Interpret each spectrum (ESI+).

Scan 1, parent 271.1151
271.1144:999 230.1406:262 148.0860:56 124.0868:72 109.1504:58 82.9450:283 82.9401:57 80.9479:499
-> Unknown. Observed at 318 s.

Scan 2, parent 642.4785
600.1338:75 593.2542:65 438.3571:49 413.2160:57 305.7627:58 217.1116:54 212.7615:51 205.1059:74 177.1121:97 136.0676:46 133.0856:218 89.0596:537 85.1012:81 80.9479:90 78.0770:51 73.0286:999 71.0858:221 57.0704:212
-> C32H68NO11+; most likely C32H64O11 as [M+NH4]+. No structure assigned. Observed at 326 s.
Annotated peaks: 57.0704 C4H9+; 71.0858 C5H11+; 73.0286 C3H5O2+; 85.1012 C6H13+; 89.0596 C4H9O2+; 133.0856 C6H13O3+; 177.1121 C8H17O4+
Chance of each structure for C32H64O11 [M+NH4]+: CCCCCCCCCCCCCOCCOCCOCCOCCOCCOCCOCCOCCOCCOC=O (in silico) (0.05); CCCCCCCCCCCCCC(=O)OCCOCCOCCOCCOCCOCCOCCOCCOCCO (0.04); CCCCCCCCCCCCOCCOCCOCCOCCOCCOCCOCCOCCOCCOC(C)=O (0.04); something else (0.87)

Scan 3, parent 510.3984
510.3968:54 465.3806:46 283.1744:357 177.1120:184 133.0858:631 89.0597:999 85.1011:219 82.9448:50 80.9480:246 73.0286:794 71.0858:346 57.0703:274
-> C26H56NO8+; most likely C26H52O8 as [M+NH4]+. No structure assigned. Class: Carboxylic acids and derivatives. Observed at 330 s.
Annotated peaks: 57.0703 C4H9+; 71.0858 C5H11+; 73.0286 C3H5O2+; 85.1011 C6H13+; 89.0597 C4H9O2+; 133.0858 C6H13O3+; 177.1120 C8H17O4+; 283.1744 C12H27O7+; 510.3968 precursor
Chance of each structure for C26H52O8 [M+NH4]+: CCCCCCCCCCCCCOCCOCCOCCOCCOCCOCCOC=O (in silico) (0.05); CCCCCCCCCCCCCC(=O)OCCOCCOCCOCCOCCOCCO (0.05); something else (0.90)

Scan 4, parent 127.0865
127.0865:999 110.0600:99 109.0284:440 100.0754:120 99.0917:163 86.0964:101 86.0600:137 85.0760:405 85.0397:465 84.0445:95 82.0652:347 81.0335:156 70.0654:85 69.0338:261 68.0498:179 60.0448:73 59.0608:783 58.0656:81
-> C6H11N2O+; most likely C6H10N2O as [M+H]+. No structure assigned. Observed at 334 s.
Annotated peaks: 58.0656 C3H8N+ (C3H3NO lost); 59.0608 C2H7N2+ (C4H4O lost); 60.0448 C2H6NO+ (C4H5N lost); 68.0498 C4H6N+ (C2H5NO lost); 69.0338 C4H5O+ (C2H6N2 lost); 70.0654 C4H8N+ (C2H3NO lost); 81.0335 C5H5O+ (CH6N2 lost); 82.0652 C5H8N+ (CH3NO lost); 84.0445 C4H6NO+ (C2H5N lost); 85.0397 C3H5N2O+ (C3H6 lost); 85.0760 C4H9N2+ (C2H2O lost); 86.0600 C4H8NO+ (C2H3N lost); 99.0917 C5H11N2+ (CO lost); 100.0754 C5H10NO+ (HCN lost); 110.0600 C6H8NO+ (NH3 lost); 127.0865 precursor
Chance of each structure for C6H10N2O [M+H]+: 2,4-dimethyl-4,5-dihydro-1H-pyrimidin-6-one, CC1=NC(C)CC(=O)N1 (0.51); 2,5-dimethyl-4,5-dihydro-1H-pyrimidin-6-one, CC1=NCC(C)C(=O)N1 (0.12); 2-methyl-1,4,5,6-tetrahydro-1,3-diazepin-7-one, CC1=NCCCC(=O)N1 (0.05); something else (0.32)

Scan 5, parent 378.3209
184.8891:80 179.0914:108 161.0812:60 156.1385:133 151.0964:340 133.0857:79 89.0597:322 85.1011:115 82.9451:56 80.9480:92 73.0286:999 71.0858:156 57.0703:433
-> C20H44NO5+; most likely C20H40O5 as [M+NH4]+. No structure assigned. Observed at 336 s.
Annotated peaks: 57.0703 C4H9+; 71.0858 C5H11+; 73.0286 C3H5O2+; 85.1011 C6H13+; 151.0964 C6H15O4+; 156.1385 C9H18NO+; 161.0812 C7H13O4+; 179.0914 C7H15O5+
Chance of each structure for C20H40O5 [M+NH4]+: CCCCCCCCCCCCCOCCOCCOCCOC=O (in silico) (0.17); something else (0.83)

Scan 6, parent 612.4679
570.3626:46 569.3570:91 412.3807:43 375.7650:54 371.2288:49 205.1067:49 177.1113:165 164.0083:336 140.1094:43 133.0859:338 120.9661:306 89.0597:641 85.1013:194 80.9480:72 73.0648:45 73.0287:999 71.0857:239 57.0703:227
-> C31H66NO10+; most likely C31H62O10 as [M+NH4]+. No structure assigned. Observed at 340 s.
Annotated peaks: 57.0703 C4H9+; 71.0857 C5H11+; 73.0287 C3H5O2+; 73.0648 C4H9O+; 85.1013 C6H13+; 89.0597 C4H9O2+; 133.0859 C6H13O3+; 177.1113 C8H17O4+; 205.1067 C9H17O5+

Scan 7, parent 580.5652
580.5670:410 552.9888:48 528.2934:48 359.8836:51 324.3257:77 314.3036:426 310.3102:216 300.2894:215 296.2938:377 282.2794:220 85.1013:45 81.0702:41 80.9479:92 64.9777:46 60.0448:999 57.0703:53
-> Ion formula C37H74NO3+; adduct and structure open. Observed at 341 s.
Annotated peaks: 57.0703 C4H9+; 60.0448 C2H6NO+; 81.0702 C6H9+; 85.1013 C6H13+; 282.2794 C18H36NO+; 296.2938 C19H38NO+; 300.2894 C18H38NO2+; 310.3102 C20H40NO+; 324.3257 C21H42NO+; 580.5670 precursor

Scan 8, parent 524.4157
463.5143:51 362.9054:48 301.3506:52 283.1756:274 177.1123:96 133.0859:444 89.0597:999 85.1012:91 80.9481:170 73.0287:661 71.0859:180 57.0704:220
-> C27H58NO8+; most likely C27H54O8 as [M+NH4]+. No structure assigned. Class: Carboxylic acids and derivatives. Observed at 343 s.
Annotated peaks: 57.0704 C4H9+; 71.0859 C5H11+; 73.0287 C3H5O2+; 85.1012 C6H13+; 283.1756 C12H27O7+
Chance of each structure for C27H54O8 [M+NH4]+: CCCCCCCCCCCCCCOCCOCCOCCOCCOCCOCCOC=O (in silico) (0.14); something else (0.86)

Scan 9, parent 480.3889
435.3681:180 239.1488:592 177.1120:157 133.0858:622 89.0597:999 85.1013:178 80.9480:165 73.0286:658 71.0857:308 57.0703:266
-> C25H54NO7+; most likely C25H50O7 as [M+NH4]+. No structure assigned. Class: Carboxylic acids and derivatives. Observed at 344 s.
Annotated peaks: 57.0703 C4H9+; 71.0857 C5H11+; 73.0286 C3H5O2+; 85.1013 C6H13+; 239.1488 C10H23O6+; 435.3681 C24H51O6+ (CH3NO lost)
Chance of each structure for C25H50O7 [M+NH4]+: CCCCCCCCCCCCCCOCCOCCOCCOCCOCCOC=O (in silico) (0.11); CCCCCCCCCCCCCOCCOCCOCCOCCOCCOC(C)=O (0.05); something else (0.84)

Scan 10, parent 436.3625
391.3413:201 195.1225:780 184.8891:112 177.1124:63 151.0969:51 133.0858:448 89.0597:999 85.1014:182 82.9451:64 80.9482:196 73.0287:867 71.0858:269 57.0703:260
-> C23H50NO6+; most likely C23H46O6 as [M+NH4]+. No structure assigned. Class: Carboxylic acids and derivatives. Observed at 346 s.
Annotated peaks: 57.0703 C4H9+; 71.0858 C5H11+; 73.0287 C3H5O2+; 85.1014 C6H13+; 151.0969 C6H15O4+; 195.1225 C8H19O5+; 391.3413 C22H47O5+ (CH3NO lost)
Chance of each structure for C23H46O6 [M+NH4]+: CCCCCCCCCCCCCCOCCOCCOCCOCCOC=O (in silico) (0.21); something else (0.79)

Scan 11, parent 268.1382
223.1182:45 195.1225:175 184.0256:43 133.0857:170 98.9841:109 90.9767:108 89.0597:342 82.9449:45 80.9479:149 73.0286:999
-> C10H22NO7+; most likely C10H18O7 as [M+NH4]+. No structure assigned. Class: Carboxylic acids and derivatives. Observed at 346 s.
Annotated peaks: 73.0286 C3H5O2+; 89.0597 C4H9O2+; 133.0857 C6H13O3+; 195.1225 C8H19O5+ (C2H3NO2 lost); 223.1182 C9H19O6+ (CH3NO lost)
Chance of each structure for C10H18O7 [M+NH4]+: 2-[2-[2-(2-formyloxyethoxy)ethoxy]ethoxy]ethyl formate, O=COCCOCCOCCOCCOC=O (0.44); O=CC(=O)OCCOCCOCCOCCO (in silico) (0.06); something else (0.50)

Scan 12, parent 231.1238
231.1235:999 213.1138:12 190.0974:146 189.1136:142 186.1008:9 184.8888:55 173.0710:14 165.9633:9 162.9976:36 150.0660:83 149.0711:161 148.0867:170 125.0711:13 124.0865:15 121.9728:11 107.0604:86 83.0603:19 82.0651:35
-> Ion formula C12H15N4O+; adduct and structure open. Observed at 349 s.
Annotated peaks: 82.0651 C5H8N+; 83.0603 C4H7N2+; 107.0604 C6H7N2+; 124.0865 C6H10N3+; 125.0711 C6H9N2O+; 148.0867 C8H10N3+ (C4H5NO lost); 149.0711 C8H9N2O+ (C4H6N2 lost); 150.0660 C7H8N3O+ (C5H7N lost); 173.0710 C10H9N2O+ (C2H6N2 lost); 189.1136 C10H13N4+ (C2H2O lost); 190.0974 C10H12N3O+ (C2H3N lost); 213.1138 C12H13N4+ (H2O lost); 231.1235 precursor

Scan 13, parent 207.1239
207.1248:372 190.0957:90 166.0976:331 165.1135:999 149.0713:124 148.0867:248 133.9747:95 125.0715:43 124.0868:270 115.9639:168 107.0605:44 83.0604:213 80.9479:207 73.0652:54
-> Ion formula C10H15N4O+; adduct and structure open. Observed at 356 s.
Annotated peaks: 73.0652 C4H9O+; 83.0604 C4H7N2+; 107.0605 C6H7N2+; 124.0868 C6H10N3+ (C4H5NO lost); 125.0715 C6H9N2O+ (C4H6N2 lost); 148.0867 C8H10N3+ (C2H5NO lost); 149.0713 C8H9N2O+ (C2H6N2 lost); 165.1135 C8H13N4+ (C2H2O lost); 166.0976 C8H12N3O+ (C2H3N lost); 207.1248 precursor

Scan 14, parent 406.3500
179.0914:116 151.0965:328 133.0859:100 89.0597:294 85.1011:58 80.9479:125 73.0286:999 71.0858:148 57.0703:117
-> C22H48NO5+; most likely C22H44O5 as [M+NH4]+. No structure assigned. Observed at 358 s.
Annotated peaks: 57.0703 C4H9+; 71.0858 C5H11+; 73.0286 C3H5O2+; 85.1011 C6H13+; 151.0965 C6H15O4+; 179.0914 C7H15O5+
Chance of each structure for C22H44O5 [M+NH4]+: CCCCCCCCCCCCCCCOCCOCCOCCOC=O (in silico) (0.16); something else (0.84)

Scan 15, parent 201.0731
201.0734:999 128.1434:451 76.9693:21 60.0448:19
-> Not annotated. Observed at 362 s.

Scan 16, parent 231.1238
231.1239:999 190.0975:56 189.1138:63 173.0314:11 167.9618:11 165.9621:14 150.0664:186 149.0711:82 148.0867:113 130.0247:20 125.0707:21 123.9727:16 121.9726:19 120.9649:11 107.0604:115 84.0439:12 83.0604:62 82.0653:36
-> C12H15N4O+; most likely C12H14N4O as [M+H]+. No structure assigned. Observed at 371 s.
Annotated peaks: 82.0653 C5H8N+; 83.0604 C4H7N2+; 84.0439 C4H6NO+; 107.0604 C6H7N2+; 125.0707 C6H9N2O+; 148.0867 C8H10N3+ (C4H5NO lost); 149.0711 C8H9N2O+ (C4H6N2 lost); 150.0664 C7H8N3O+ (C5H7N lost); 189.1138 C10H13N4+ (C2H2O lost); 190.0975 C10H12N3O+ (C2H3N lost); 231.1239 precursor
Chance of each structure for C12H14N4O [M+H]+: Cc1cc(-n2c(C)nc(C)cc2=O)nc(C)n1 (in silico) (0.06); Cc1cc(N2N=C(C3CC3)CC2=O)nc(C)n1 (0.04); something else (0.90)

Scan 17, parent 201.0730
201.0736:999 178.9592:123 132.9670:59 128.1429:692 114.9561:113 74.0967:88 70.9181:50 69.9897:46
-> No annotation. Observed at 373 s.

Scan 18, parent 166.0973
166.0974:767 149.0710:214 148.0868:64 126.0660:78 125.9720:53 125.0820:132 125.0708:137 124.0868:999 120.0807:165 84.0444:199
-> Ion formula C8H12N3O+; adduct and structure open. Observed at 374 s.
Annotated peaks: 84.0444 C4H6NO+ (C4H6N2 lost); 124.0868 C6H10N3+ (C2H2O lost); 125.0708 C6H9N2O+ (C2H3N lost); 126.0660 C5H8N3O+ (C3H4 lost); 148.0868 C8H10N3+ (H2O lost); 149.0710 C8H9N2O+ (NH3 lost); 166.0974 precursor

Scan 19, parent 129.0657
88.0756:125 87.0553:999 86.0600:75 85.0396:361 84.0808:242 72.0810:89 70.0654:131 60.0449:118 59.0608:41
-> Ion formula C5H9N2O2+; adduct and structure open. Observed at 377 s.
Annotated peaks: 59.0608 C2H7N2+ (C3H2O2 lost); 60.0449 C2H6NO+ (C3H3NO lost); 70.0654 C4H8N+ (CHNO2 lost); 85.0396 C3H5N2O+ (C2H4O lost); 86.0600 C4H8NO+ (HNCO lost); 87.0553 C3H7N2O+ (C2H2O lost)

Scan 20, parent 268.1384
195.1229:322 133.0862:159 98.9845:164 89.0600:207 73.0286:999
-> C10H22NO7+; most likely C10H18O7 as [M+NH4]+. No structure assigned. Class: Carboxylic acids and derivatives. Observed at 379 s.
Annotated peaks: 73.0286 C3H5O2+; 89.0600 C4H9O2+; 133.0862 C6H13O3+; 195.1229 C8H19O5+ (C2H3NO2 lost)
Chance of each structure for C10H18O7 [M+NH4]+: 2-[2-[2-(2-formyloxyethoxy)ethoxy]ethoxy]ethyl formate, O=COCCOCCOCCOCCOC=O (0.44); O=CC(=O)OCCOCCOCCOCCO (in silico) (0.06); something else (0.50)

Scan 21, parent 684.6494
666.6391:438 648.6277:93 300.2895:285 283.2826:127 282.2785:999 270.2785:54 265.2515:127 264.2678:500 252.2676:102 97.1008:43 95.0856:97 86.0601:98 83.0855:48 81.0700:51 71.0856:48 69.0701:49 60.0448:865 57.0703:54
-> Ion formula C42H86NO5+; adduct and structure open. Class: Sphingolipids. Observed at 380 s.
Annotated peaks: 57.0703 C4H9+; 60.0448 C2H6NO+; 69.0701 C5H9+; 71.0856 C5H11+; 81.0700 C6H9+; 83.0855 C6H11+; 86.0601 C4H8NO+; 95.0856 C7H11+; 97.1008 C7H13+; 252.2676 C17H34N+; 264.2678 C18H34N+; 270.2785 C17H36NO+; 282.2785 C18H36NO+; 300.2895 C18H38NO2+; 648.6277 C42H82NO3+ (2 H2O lost); 666.6391 C42H84NO4+ (H2O lost)

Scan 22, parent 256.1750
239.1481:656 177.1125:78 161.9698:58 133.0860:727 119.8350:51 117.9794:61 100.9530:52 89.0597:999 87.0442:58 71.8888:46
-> C10H22O6, seen as [M+NH4]+; assigned to pentaethylene glycol, OCCOCCOCCOCCOCCO. Class: Organooxygen compounds. Observed at 381 s.
Annotated peaks: 87.0442 C4H7O2+; 89.0597 C4H9O2+ (piece *CCOCCO); 133.0860 C6H13O3+ (piece *CCOCCOCCO); 177.1125 C8H17O4+ (piece *CCOCCOCCOCCO); 239.1481 C10H23O6+ (NH3 lost)
Chance of each structure for C10H22O6 [M+NH4]+: pentaethylene glycol, OCCOCCOCCOCCOCCO (0.90); something else (0.10)

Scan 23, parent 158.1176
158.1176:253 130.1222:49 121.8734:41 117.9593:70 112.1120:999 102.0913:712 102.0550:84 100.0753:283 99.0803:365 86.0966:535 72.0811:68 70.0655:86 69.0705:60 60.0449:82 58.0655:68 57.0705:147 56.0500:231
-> C8H16NO2+; most likely C8H15NO2 as [M+H]+. No structure assigned. Observed at 385 s.
Annotated peaks: 56.0500 C3H6N+; 57.0705 C4H9+; 58.0655 C3H8N+; 60.0449 C2H6NO+ (C6H10O lost); 69.0705 C5H9+ (C3H7NO2 lost); 70.0655 C4H8N+ (C4H8O2 lost); 72.0811 C4H10N+ (C4H6O2 lost); 86.0966 C5H12N+ (C3H4O2 lost); 99.0803 C6H11O+ (C2H5NO lost); 100.0753 C5H10NO+ (C3H6O lost); 102.0550 C4H8NO2+ (C4H8 lost); 102.0913 C5H12NO+ (C3H4O lost); 112.1120 C7H14N+ (CH2O2 lost); 130.1222 C7H16NO+ (CO lost); 158.1176 precursor

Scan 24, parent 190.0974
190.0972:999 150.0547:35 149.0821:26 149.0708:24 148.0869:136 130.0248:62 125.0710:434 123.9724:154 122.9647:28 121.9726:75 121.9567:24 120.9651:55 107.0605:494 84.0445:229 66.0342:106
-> C10H12N3O+; most likely C10H11N3O as [M+H]+. No structure assigned. Observed at 387 s.
Annotated peaks: 66.0342 C4H4N+; 84.0445 C4H6NO+; 107.0605 C6H7N2+ (C4H5NO lost); 125.0710 C6H9N2O+ (C4H3N lost); 148.0869 C8H10N3+ (C2H2O lost); 149.0708 C8H9N2O+ (C2H3N lost); 190.0972 precursor
Chance of each structure for C10H11N3O [M+H]+: Cc1cc(C)n2c(=O)cc(C)nc2n1 (in silico) (0.20); something else (0.80)

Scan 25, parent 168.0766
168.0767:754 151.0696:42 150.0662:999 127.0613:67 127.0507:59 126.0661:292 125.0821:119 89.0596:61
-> C7H10N3O2+; most likely C7H9N3O2 as [M+H]+. No structure assigned. Observed at 395 s.
Annotated peaks: 126.0661 C5H8N3O+ (C2H2O lost); 127.0507 C5H7N2O2+ (C2H3N lost); 150.0662 C7H8N3O+ (H2O lost); 168.0767 precursor
Chance of each structure for C7H9N3O2 [M+H]+: N-(6-methoxypyrimidin-4-yl)acetamide, COc1cc(NC(C)=O)ncn1 (0.06); CC(=O)c1c(N)nc(C)[nH]c1=O (in silico) (0.04); N-(2-methyl-6-oxo-1H-pyrimidin-4-yl)acetamide, CC(=O)Nc1cc(=O)[nH]c(C)n1 (in silico) (0.03); something else (0.87)

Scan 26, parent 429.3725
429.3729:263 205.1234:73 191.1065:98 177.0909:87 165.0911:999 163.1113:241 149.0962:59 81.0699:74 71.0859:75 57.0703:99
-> Ion formula C29H49O2+; adduct and structure open. Class: Prenol lipids. Observed at 397 s.
Annotated peaks: 57.0703 C4H9+; 71.0859 C5H11+; 81.0699 C6H9+; 149.0962 C10H13O+; 163.1113 C11H15O+; 165.0911 C10H13O2+; 177.0909 C11H13O2+; 191.1065 C12H15O2+; 429.3729 precursor
Chance of each structure for C29H48O2 [M+H]+: Cc1c(C)c2c(c(C)c1O)CCC(C)(C=CCC(C)CCCC(C)CCCC(C)C)O2 (0.26); something else (0.74)

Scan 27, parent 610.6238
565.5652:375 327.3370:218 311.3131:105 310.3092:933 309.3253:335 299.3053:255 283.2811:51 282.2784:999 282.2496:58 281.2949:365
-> Ion formula C38H80N3O2+; adduct and structure open. This ion alone may not settle the call. Observed at 401 s.
Annotated peaks: 281.2949 C18H37N2+; 282.2784 C18H36NO+; 299.3053 C18H39N2O+; 327.3370 C20H43N2O+; 565.5652 C36H73N2O2+ (C2H7N lost)

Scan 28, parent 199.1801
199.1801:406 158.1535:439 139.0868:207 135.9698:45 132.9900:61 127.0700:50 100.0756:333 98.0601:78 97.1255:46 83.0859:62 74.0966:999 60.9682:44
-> Ion formula C11H23N2O+; adduct and structure open. Observed at 405 s.
Annotated peaks: 74.0966 C4H12N+; 83.0859 C6H11+; 98.0601 C5H8NO+; 100.0756 C5H10NO+ (C6H13N lost); 158.1535 C9H20NO+ (C2H3N lost); 199.1801 precursor

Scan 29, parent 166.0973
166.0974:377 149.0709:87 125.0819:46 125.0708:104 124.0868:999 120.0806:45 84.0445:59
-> C8H12N3O+; most likely C8H11N3O as [M+H]+. No structure assigned. Observed at 406 s.
Annotated peaks: 84.0445 C4H6NO+ (C4H6N2 lost); 124.0868 C6H10N3+ (C2H2O lost); 125.0708 C6H9N2O+ (C2H3N lost); 149.0709 C8H9N2O+ (NH3 lost); 166.0974 precursor
Chance of each structure for C8H11N3O [M+H]+: N-(2,5-dimethylpyrimidin-4-yl)acetamide, CC(=O)Nc1nc(C)ncc1C (in silico) (0.09); CC(=O)Nc1cnc(C)nc1C (in silico) (0.04); CC(=O)Nc1nc(C)cnc1C (in silico) (0.04); something else (0.83)

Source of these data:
Acquired on: Q Exactive
Study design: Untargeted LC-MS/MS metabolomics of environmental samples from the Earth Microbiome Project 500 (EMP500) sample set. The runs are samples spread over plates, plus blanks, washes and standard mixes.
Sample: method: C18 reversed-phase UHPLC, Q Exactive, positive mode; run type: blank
Dataset: EMP 500 Metabolomics
Tags: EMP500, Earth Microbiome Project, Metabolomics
